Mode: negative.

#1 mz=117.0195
73.0298 -> I=100 <C3H5O2- (CO2 lost)>
117.0197 -> I=40 <C4H5O4- (precursor)>
99.9261 -> I=19
59.0139 -> I=17 <C2H3O2- (C2H2O2 lost)>
99.0086 -> I=10 <C4H3O3- (H2O lost)>
71.0502 -> I=4
Call: The ion is C4H5O4-. RT 15.2 min. Energy setting: 40.

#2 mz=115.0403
71.0504 -> I=100 <C4H7O- (CO2 lost)>
115.0402 -> I=67 <C5H7O3- (precursor)>
71.0142 -> I=62 <C3H3O2- (C2H4O lost)>
97.0295 -> I=19 <C5H5O2- (H2O lost)>
59.0138 -> I=10 <C2H3O2- (C3H4O lost)>
73.0411 -> I=10
98.0251 -> I=9
90.0346 -> I=8
Call: Likely formula C5H8O3 ([M-H]-, ion C5H7O3-). RT 15.3 min. Energy setting: 40.
Structure candidates for C5H8O3 [M-H]-, most likely first: 5-oxopentanoate, O=CCCCC(=O)O, p=27%; other, p=73%

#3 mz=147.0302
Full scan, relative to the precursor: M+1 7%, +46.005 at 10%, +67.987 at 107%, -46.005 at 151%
87.0091 -> I=100 <C3H3O3- (C2H4O2 lost)>
85.0299 -> I=73 <C4H5O2- (CH2O3 lost)>
147.0302 -> I=62 <C5H7O5- (precursor)>
129.0196 -> I=54 <C5H5O4- (H2O lost)>
57.0344 -> I=20 <C3H5O- (C2H2O4 lost)>
103.0400 -> I=18 <C4H7O3- (CO2 lost)>
59.0137 -> I=10 <C2H3O2- acetate or sugar cross-ring ion>
101.0244 -> I=10 <C4H5O3- (CH2O2 lost)>
61.9884 -> I=10
76.9703 -> I=7
115.9061 -> I=6
65.9630 -> I=5
63.0762 -> I=5
Call: Putatively Citramalic acid (C5H8O5, [M-H]-): CC(O)(CC(=O)O)C(=O)O. Belongs to Lipids and lipid-like molecules > Fatty Acyls. RT 15.3 min. Energy setting: 40.

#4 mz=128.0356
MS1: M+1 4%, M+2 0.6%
128.0357 -> I=100 <C5H6NO3- (precursor)>
82.0302 -> I=4 <C4H4NO- (CH2O2 lost)>
85.0296 -> I=2 <C4H5O2- (HNCO lost)>
82.9191 -> I=2
Call: The ion is C5H6NO3-. RT 15.4 min. Energy setting: 40.

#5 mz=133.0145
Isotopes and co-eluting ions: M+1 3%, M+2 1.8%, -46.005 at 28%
115.0039 -> I=100 <C4H3O4- (H2O lost)>
71.0141 -> I=37 <C3H3O2- (CH2O3 lost)>
133.0147 -> I=35 <C4H5O5- (precursor)>
89.0247 -> I=10 <C3H5O3- (CO2 lost)>
72.9932 -> I=8 <C2HO3- (C2H4O2 lost)>
87.0091 -> I=4 <C3H3O3- (CH2O2 lost)>
Call: Malic acid, C4H6O5, [M-H]-, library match (level 2). SMILES O=C(O)CC(O)C(=O)O Isomers are not excluded. Compound class: Organic acids and derivatives / Hydroxy acids and derivatives. RT 15.4 min. Energy setting: 40.

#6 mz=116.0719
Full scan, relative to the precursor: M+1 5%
116.0720 -> I=100 <C5H10NO2- (precursor)>
73.0298 -> I=13 <C3H5O2- (C2H5N lost)>
99.9260 -> I=5
74.0251 -> I=5 <C2H4NO2- (C3H6 lost)>
59.0137 -> I=3 <C2H3O2- (C3H7N lost)>
98.0244 -> I=2
72.0459 -> I=2 <C3H6NO- (C2H4O lost)>
Call: The ion is C5H10NO2-. Likely class: Carboxylic acids and derivatives. RT 15.4 min. Energy setting: 40.

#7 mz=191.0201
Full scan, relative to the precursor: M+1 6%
111.0090 -> I=100 <C5H3O3- (CH4O4 lost)>
87.0092 -> I=46 <C3H3O3- (C3H4O4 lost)>
85.0300 -> I=32 <C4H5O2- (C2H2O5 lost)>
59.0138 -> I=10 <C2H3O2- acetate or sugar cross-ring ion>
129.0195 -> I=6 <C5H5O4- (CH2O3 lost)>
191.0199 -> I=5 <C6H7O7- (precursor)>
57.0345 -> I=5 <C3H5O- (C3H2O6 lost)>
Call: Putatively Citric acid (C6H8O7, [M-H]-): O=C(O)CC(O)(CC(=O)O)C(=O)O Stereochemistry is not determined. Class: Organic acids and derivatives / Carboxylic acids and derivatives. RT 15.4 min. Energy setting: 40.

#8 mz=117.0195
73.0298 -> I=100 <C3H5O2- (CO2 lost)>
99.9259 -> I=27
117.0198 -> I=26 <C4H5O4- (precursor)>
59.0138 -> I=19 <C2H3O2- (C2H2O2 lost)>
99.0089 -> I=8 <C4H3O3- (H2O lost)>
Call: The ion is C4H5O4-. RT 15.4 min. Energy setting: 40.

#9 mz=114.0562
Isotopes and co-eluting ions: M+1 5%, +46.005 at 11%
114.0563 -> I=100 <C5H8NO2- (precursor)>
71.0140 -> I=3 <C3H3O2- (C2H5N lost)>
71.0503 -> I=3 <C4H7O- (HNCO lost)>
Call: Likely formula C5H9NO2 ([M-H]-, ion C5H8NO2-). RT 15.5 min. Energy setting: 40.

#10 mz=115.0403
71.0504 -> I=100 <C4H7O- (CO2 lost)>
71.0140 -> I=74 <C3H3O2- (C2H4O lost)>
115.0403 -> I=67 <C5H7O3- (precursor)>
97.0294 -> I=15 <C5H5O2- (H2O lost)>
59.0136 -> I=13 <C2H3O2- (C3H4O lost)>
74.0250 -> I=10
79.8963 -> I=9
Call: Likely formula C5H8O3 ([M-H]-, ion C5H7O3-). RT 15.5 min. Energy setting: 40.
Structure candidates for C5H8O3 [M-H]-, most likely first: 5-oxopentanoate, O=CCCCC(=O)O, p=28%; other, p=72%

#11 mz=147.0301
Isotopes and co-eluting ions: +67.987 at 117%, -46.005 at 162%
87.0091 -> I=100 <C3H3O3- (C2H4O2 lost)>
85.0300 -> I=86 <C4H5O2- (CH2O3 lost)>
147.0305 -> I=61 <C5H7O5- (precursor)>
129.0198 -> I=38 <C5H5O4- (H2O lost)>
76.9704 -> I=22
57.0344 -> I=21 <C3H5O- (C2H2O4 lost)>
103.0400 -> I=16 <C4H7O3- (CO2 lost)>
61.9884 -> I=14
59.0137 -> I=12 <C2H3O2- (C3H4O3 lost)>
110.0864 -> I=7
Call: The ion is C5H7O5-. RT 15.5 min. Energy setting: 40.

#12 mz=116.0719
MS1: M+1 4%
116.0720 -> I=100 <C5H10NO2- (precursor)>
73.0298 -> I=10 <C3H5O2- (C2H5N lost)>
99.9259 -> I=4
74.0249 -> I=3 <C2H4NO2- (C3H6 lost)>
59.0138 -> I=2 <C2H3O2- (C3H7N lost)>
72.0456 -> I=2 <C3H6NO- (C2H4O lost)>
98.0254 -> I=1
Call: The ion is C5H10NO2-. Likely class: Carboxylic acids and derivatives. RT 15.6 min. Energy setting: 40.

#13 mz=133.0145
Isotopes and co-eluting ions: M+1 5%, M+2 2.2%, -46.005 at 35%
115.0040 -> I=100 <C4H3O4- (H2O lost)>
71.0140 -> I=43 <C3H3O2- (CH2O3 lost)>
133.0146 -> I=43 <C4H5O5- (precursor)>
89.0248 -> I=7 <C3H5O3- (CO2 lost)>
72.9934 -> I=6 <C2HO3- (C2H4O2 lost)>
Call: [M-H]- of Malic acid (C4H6O5); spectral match. O=C(O)CC(O)C(=O)O Isomers are not excluded. Belongs to Organic acids and derivatives > Hydroxy acids and derivatives. RT 15.6 min. Energy setting: 40.

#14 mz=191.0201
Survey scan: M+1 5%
111.0090 -> I=100 <C5H3O3- (CH4O4 lost)>
87.0091 -> I=54 <C3H3O3- (C3H4O4 lost)>
85.0300 -> I=36 <C4H5O2- (C2H2O5 lost)>
59.0138 -> I=12 <C2H3O2- acetate or sugar cross-ring ion>
129.0199 -> I=8 <C5H5O4- (CH2O3 lost)>
57.0345 -> I=5 <C3H5O- (C3H2O6 lost)>
Call: Level 2: Citric acid | C6H8O7 | [M-H]- | O=C(O)CC(O)(CC(=O)O)C(=O)O. (Organic acids and derivatives > Carboxylic acids and derivatives). RT 15.6 min. Energy setting: 40.

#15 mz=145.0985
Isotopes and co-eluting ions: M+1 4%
145.0987 -> I=100 <C6H13N2O2- (precursor)>
83.0506 -> I=2 <C5H7O- (CH6N2O lost)>
87.0093 -> I=2
59.0138 -> I=1 <C2H3O2- (C4H10N2 lost)>
Call: The ion is C6H13N2O2-. RT 15.6 min. Energy setting: 40.

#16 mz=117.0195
73.0298 -> I=100 <C3H5O2- (CO2 lost)>
117.0197 -> I=42 <C4H5O4- (precursor)>
99.9258 -> I=23
59.0138 -> I=18 <C2H3O2- (C2H2O2 lost)>
99.0090 -> I=10 <C4H3O3- (H2O lost)>
Call: The ion is C4H5O4-. RT 15.6 min. Energy setting: 40.

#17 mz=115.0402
71.0504 -> I=100 <C4H7O- (CO2 lost)>
115.0403 -> I=67 <C5H7O3- (precursor)>
71.0141 -> I=55 <C3H3O2- (C2H4O lost)>
74.0251 -> I=19
97.0296 -> I=13 <C5H5O2- (H2O lost)>
73.0410 -> I=11
55.0264 -> I=8
57.0713 -> I=7
Call: Likely formula C5H8O3 ([M-H]-, ion C5H7O3-). RT 15.7 min. Energy setting: 40.
Structure candidates for C5H8O3 [M-H]-, most likely first: 5-oxopentanoate, O=CCCCC(=O)O, p=27%; other, p=73%

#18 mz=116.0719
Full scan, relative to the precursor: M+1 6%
116.0720 -> I=100 <C5H10NO2- (precursor)>
73.0297 -> I=10 <C3H5O2- (C2H5N lost)>
99.9260 -> I=6
74.0249 -> I=4 <C2H4NO2- (C3H6 lost)>
72.0457 -> I=2 <C3H6NO- (C2H4O lost)>
98.0248 -> I=2
59.0138 -> I=1 <C2H3O2- (C3H7N lost)>
91.9147 -> I=1
59.9782 -> I=1
Call: The ion is C5H10NO2-. Likely class: Carboxylic acids and derivatives. RT 15.8 min. Energy setting: 40.

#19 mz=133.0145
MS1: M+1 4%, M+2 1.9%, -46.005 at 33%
115.0040 -> I=100 <C4H3O4- (H2O lost)>
71.0141 -> I=43 <C3H3O2- (CH2O3 lost)>
133.0146 -> I=38 <C4H5O5- (precursor)>
72.9934 -> I=7 <C2HO3- (C2H4O2 lost)>
89.0247 -> I=6 <C3H5O3- (CO2 lost)>
59.0138 -> I=5 <C2H3O2- (C2H2O3 lost)>
Call: The ion is C4H5O5-. Likely class: Hydroxy acids and derivatives. RT 15.8 min. Energy setting: 40.

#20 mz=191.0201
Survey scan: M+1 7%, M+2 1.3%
111.0090 -> I=100 <C5H3O3- (CH4O4 lost)>
87.0092 -> I=48 <C3H3O3- (C3H4O4 lost)>
85.0300 -> I=35 <C4H5O2- (C2H2O5 lost)>
59.0138 -> I=10 <C2H3O2- acetate or sugar cross-ring ion>
129.0197 -> I=7 <C5H5O4- (CH2O3 lost)>
57.0345 -> I=6 <C3H5O- (C3H2O6 lost)>
191.0198 -> I=5 <C6H7O7- (precursor)>
Call: [M-H]-, C6H8O7, O=C(O)CC(O)(CC(=O)O)C(=O)O, Citric acid [level 2]. (Carboxylic acids and derivatives). RT 15.8 min. Energy setting: 40.

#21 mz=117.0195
73.0297 -> I=100 <C3H5O2- (CO2 lost)>
117.0196 -> I=31 <C4H5O4- (precursor)>
99.9258 -> I=26
59.0138 -> I=20 <C2H3O2- (C2H2O2 lost)>
99.0088 -> I=7 <C4H3O3- (H2O lost)>
Call: The ion is C4H5O4-. RT 15.8 min. Energy setting: 40.

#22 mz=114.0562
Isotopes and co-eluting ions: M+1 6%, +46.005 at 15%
114.0563 -> I=100 <C5H8NO2- (precursor)>
71.0505 -> I=4 <C4H7O- (HNCO lost)>
71.0139 -> I=2 <C3H3O2- (C2H5N lost)>
66.0351 -> I=2 <C4H4N- (CH4O2 lost)>
112.0412 -> I=1
Call: The ion is C5H8NO2-. RT 15.9 min. Energy setting: 40.

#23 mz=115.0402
71.0504 -> I=100 <C4H7O- (CO2 lost)>
115.0402 -> I=86 <C5H7O3- (precursor)>
71.0140 -> I=74 <C3H3O2- (C2H4O lost)>
97.0297 -> I=14 <C5H5O2- (H2O lost)>
74.0253 -> I=14
70.9204 -> I=9
60.0196 -> I=9
54.9883 -> I=8
Call: Likely formula C5H8O3 ([M-H]-, ion C5H7O3-). RT 15.9 min. Energy setting: 40.
Structure candidates for C5H8O3 [M-H]-, most likely first: 5-oxopentanoate, O=CCCCC(=O)O, p=27%; other, p=73%

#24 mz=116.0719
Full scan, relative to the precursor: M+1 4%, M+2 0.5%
116.0720 -> I=100 <C5H10NO2- (precursor)>
73.0297 -> I=10 <C3H5O2- (C2H5N lost)>
99.9257 -> I=5
74.0250 -> I=5 <C2H4NO2- (C3H6 lost)>
59.0138 -> I=3 <C2H3O2- (C3H7N lost)>
98.0249 -> I=2
72.0457 -> I=1 <C3H6NO- (C2H4O lost)>
110.9813 -> I=1
Call: The ion is C5H10NO2-. Likely class: Carboxylic acids and derivatives. RT 16.0 min. Energy setting: 40.

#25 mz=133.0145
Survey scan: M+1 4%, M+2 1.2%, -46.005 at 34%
115.0040 -> I=100 <C4H3O4- (H2O lost)>
71.0140 -> I=41 <C3H3O2- (CH2O3 lost)>
133.0146 -> I=40 <C4H5O5- (precursor)>
72.9932 -> I=11 <C2HO3- (C2H4O2 lost)>
89.0249 -> I=7 <C3H5O3- (CO2 lost)>
Call: Neutral formula C4H6O5 ([M-H]-); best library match Malic acid, SMILES O=C(O)CC(O)C(=O)O. Compound class: Hydroxy acids and derivatives. RT 16.0 min. Energy setting: 40.

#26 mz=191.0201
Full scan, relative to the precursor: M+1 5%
111.0090 -> I=100 <C5H3O3- (CH4O4 lost)>
87.0091 -> I=47 <C3H3O3- (C3H4O4 lost)>
85.0300 -> I=32 <C4H5O2- (C2H2O5 lost)>
59.0138 -> I=13 <C2H3O2- acetate or sugar cross-ring ion>
129.0197 -> I=9 <C5H5O4- (CH2O3 lost)>
191.0207 -> I=7 <C6H7O7- (precursor)>
57.0344 -> I=5 <C3H5O- (C3H2O6 lost)>
Call: C6H8O7, seen as [M-H]-. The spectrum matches Citric acid, O=C(O)CC(O)(CC(=O)O)C(=O)O (MSI level 2). Class: Organic acids and derivatives / Carboxylic acids and derivatives. RT 16.0 min. Energy setting: 40.

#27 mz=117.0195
73.0297 -> I=100 <C3H5O2- (CO2 lost)>
117.0198 -> I=28 <C4H5O4- (precursor)>
99.9257 -> I=28
59.0138 -> I=17 <C2H3O2- (C2H2O2 lost)>
99.0088 -> I=8 <C4H3O3- (H2O lost)>
Call: The ion is C4H5O4-. RT 16.0 min. Energy setting: 40.

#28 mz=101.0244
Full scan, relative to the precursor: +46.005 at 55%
59.0138 -> I=100 <C2H3O2- (C2H2O lost)>
73.0297 -> I=40 <C3H5O2- (CO lost)>
57.0344 -> I=17 <C3H5O- (CO2 lost)>
94.9388 -> I=5
Call: The ion is C4H5O3-. RT 16.1 min. Energy setting: 40.

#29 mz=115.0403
71.0504 -> I=100 <C4H7O- (CO2 lost)>
115.0405 -> I=91 <C5H7O3- (precursor)>
71.0141 -> I=74 <C3H3O2- (C2H4O lost)>
97.0293 -> I=25 <C5H5O2- (H2O lost)>
86.0851 -> I=12
74.0250 -> I=12
97.9314 -> I=11
Call: Likely formula C5H8O3 ([M-H]-, ion C5H7O3-). RT 16.1 min. Energy setting: 40.
Structure candidates for C5H8O3 [M-H]-, most likely first: 5-oxopentanoate, O=CCCCC(=O)O, p=27%; other, p=73%

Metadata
Organism or sample type: Mus musculus
Instrument: Thermo Q Exactive Plus Orbitrap
Treatment: untreated
Genotype: wild type
Material: bone marrow-derived macrophages
Title: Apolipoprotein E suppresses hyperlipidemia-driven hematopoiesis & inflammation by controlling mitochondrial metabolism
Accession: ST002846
